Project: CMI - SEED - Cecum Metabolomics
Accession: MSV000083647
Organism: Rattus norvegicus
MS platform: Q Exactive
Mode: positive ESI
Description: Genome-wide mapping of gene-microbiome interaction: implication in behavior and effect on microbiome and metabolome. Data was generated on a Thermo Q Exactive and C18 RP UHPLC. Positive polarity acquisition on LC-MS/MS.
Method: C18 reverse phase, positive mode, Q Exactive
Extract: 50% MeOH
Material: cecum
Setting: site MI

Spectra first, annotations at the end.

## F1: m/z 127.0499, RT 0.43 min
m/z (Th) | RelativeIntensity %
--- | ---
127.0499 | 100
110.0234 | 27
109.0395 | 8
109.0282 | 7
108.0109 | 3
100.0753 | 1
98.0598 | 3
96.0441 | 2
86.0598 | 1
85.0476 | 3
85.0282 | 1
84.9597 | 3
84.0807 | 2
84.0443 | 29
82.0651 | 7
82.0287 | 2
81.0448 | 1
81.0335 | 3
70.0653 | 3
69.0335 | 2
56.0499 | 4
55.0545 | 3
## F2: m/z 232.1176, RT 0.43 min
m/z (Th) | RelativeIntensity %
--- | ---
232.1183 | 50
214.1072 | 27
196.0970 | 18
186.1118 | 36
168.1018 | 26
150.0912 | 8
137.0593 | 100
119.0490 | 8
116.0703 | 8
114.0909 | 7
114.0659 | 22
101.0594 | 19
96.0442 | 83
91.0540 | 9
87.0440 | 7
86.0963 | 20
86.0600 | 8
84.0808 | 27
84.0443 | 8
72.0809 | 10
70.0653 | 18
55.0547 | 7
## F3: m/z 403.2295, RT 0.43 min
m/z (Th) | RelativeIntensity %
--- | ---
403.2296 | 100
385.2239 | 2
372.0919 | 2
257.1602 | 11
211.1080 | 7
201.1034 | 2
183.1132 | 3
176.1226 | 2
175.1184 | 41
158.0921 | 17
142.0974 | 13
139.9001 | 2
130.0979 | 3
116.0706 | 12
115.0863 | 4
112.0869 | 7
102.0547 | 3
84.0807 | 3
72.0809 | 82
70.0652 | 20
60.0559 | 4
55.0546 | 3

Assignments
F1 (127.0499): Level 3: C5H6N2O2 | [M+H]+ | Thymine or isomer | Cc1cnc(O)nc1O.
Annotated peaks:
127.0499 C5H7N2O2+ precursor
110.0234 C5H4NO2+
109.0395 C5H5N2O+
84.0443 C4H6NO+
82.0287 C4H4NO+
81.0448 C4H5N2+
56.0499 C3H6N+
F2 (232.1176): C10H18NO5+; most likely C10H17NO5 as [M+H]+. No structure assigned. Estimated probability 0.90.
Annotated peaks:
232.1183 C10H18NO5+ precursor
214.1072 C10H16NO4+
196.0970 C10H14NO3+
186.1118 C9H16NO3+
168.1018 C9H14NO2+
150.0912 C9H12NO+
137.0593 C8H9O2+
119.0490 C8H7O+
116.0703 C5H10NO2+
114.0909 C6H12NO+
101.0594 C5H9O2+
96.0442 C5H6NO+
91.0540 C7H7+
87.0440 C4H7O2+
86.0963 C5H12N+
86.0600 C4H8NO+
84.0808 C5H10N+
84.0443 C4H6NO+
72.0809 C4H10N+
70.0653 C4H8N+
55.0547 C4H7+
F3 (403.2295): C16H31N6O6+; most likely C16H30N6O6 as [M+H]+. No structure assigned. Class: Polypeptides. Estimated probability 0.99.
Annotated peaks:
403.2296 C16H31N6O6+ precursor
257.1602 C11H21N4O3+
211.1080 C10H15N2O3+
175.1184 C6H15N4O2+
158.0921 C6H12N3O2+
142.0974 C6H12N3O+
116.0706 C5H10NO2+
115.0863 C5H11N2O+
112.0869 C5H10N3+
72.0809 C4H10N+
70.0652 C4H8N+
